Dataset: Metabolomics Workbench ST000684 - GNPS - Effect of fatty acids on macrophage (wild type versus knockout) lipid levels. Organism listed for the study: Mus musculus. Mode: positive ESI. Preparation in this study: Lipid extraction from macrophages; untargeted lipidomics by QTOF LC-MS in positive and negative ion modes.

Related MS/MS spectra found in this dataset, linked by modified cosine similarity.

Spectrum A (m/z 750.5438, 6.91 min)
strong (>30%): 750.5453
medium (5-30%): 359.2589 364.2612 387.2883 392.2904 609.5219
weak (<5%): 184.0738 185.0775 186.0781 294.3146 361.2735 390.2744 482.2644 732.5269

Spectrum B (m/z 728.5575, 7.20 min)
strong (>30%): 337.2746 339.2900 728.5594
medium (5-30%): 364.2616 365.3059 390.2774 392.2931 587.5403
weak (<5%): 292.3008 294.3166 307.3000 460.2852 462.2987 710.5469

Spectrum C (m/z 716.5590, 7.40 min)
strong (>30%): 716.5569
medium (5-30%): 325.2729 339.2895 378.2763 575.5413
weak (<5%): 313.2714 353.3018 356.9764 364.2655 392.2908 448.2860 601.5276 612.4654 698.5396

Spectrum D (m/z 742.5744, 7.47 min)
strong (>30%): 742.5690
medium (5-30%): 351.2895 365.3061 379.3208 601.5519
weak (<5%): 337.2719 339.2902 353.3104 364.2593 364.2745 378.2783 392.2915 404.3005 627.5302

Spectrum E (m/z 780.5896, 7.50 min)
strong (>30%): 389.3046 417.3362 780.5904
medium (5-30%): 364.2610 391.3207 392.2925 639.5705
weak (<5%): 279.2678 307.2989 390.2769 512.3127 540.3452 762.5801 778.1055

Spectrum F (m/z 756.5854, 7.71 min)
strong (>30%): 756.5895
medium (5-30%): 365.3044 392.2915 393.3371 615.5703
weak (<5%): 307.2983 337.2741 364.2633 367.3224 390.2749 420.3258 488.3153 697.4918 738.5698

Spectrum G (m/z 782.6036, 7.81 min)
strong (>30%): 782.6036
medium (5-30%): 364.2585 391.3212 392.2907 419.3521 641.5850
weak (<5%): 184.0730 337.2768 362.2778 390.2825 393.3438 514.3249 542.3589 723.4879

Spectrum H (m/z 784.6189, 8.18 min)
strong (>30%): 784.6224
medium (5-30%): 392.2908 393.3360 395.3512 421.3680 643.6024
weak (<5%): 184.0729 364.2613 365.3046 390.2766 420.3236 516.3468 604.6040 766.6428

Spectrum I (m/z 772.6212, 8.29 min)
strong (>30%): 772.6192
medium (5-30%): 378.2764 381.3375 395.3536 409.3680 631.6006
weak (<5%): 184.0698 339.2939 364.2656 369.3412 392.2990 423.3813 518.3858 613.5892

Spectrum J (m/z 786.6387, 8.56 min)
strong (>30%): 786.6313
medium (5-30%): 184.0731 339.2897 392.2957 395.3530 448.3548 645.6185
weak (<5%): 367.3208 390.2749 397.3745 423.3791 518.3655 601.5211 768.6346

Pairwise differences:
H = B +C4H8 (56.0614)
B = C +C (11.9985)
J = B +C4H10 (58.0812)
H = F +C2H4 (28.0335)
H = I +C (11.9977)
E = F +C2 (24.0042)
G = F +C2H2 (26.0182)
F = D +CH2 (14.0110)
E = A +C2H6 (30.0458)

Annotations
B: Ion C41H79NO7P+, likely [M+H]+ of C41H78NO7P; structure open. Likely class: Glycerophospholipids.
H: Ion formula C45H87NO7P+; adduct and structure open. Likely class: Glycerophospholipids. Confidence 0.99.
C: Ion C40H79NO7P+, likely [M+H]+ of C40H78NO7P; structure open. Likely class: Glycerophospholipids.
J: Assigned ions: 645.6185 C43H81O3+, 395.3530 C25H47O3+. Ion formula C45H89NO7P+; adduct and structure open. Likely class: Glycerophospholipids. Confidence 1.00.
F: Lipid PE O-38:3 (C43H82NO7P, [M+H]+); chains and positions are not fixed.
I: Ion formula C44H87NO7P+; adduct and structure open. Likely class: Glycerophospholipids.
E: Ion C45H83NO7P+, likely [M+H]+ of C45H82NO7P; structure open.
G: Ion formula C45H85NO7P+; adduct and structure open. Likely class: Glycerophospholipids.
D: Assigned ions: 601.5519 C40H73O3+, 379.3208 C24H43O3+, 365.3061 C23H41O3+, 351.2895 C22H39O3+. Ion C42H81NO7P+, likely [M+H]+ of C42H80NO7P; structure open. Likely class: Glycerophospholipids. Confidence 0.95.
A: Ion formula C43H77NO7P+; adduct and structure open. Likely class: Glycerophospholipids.
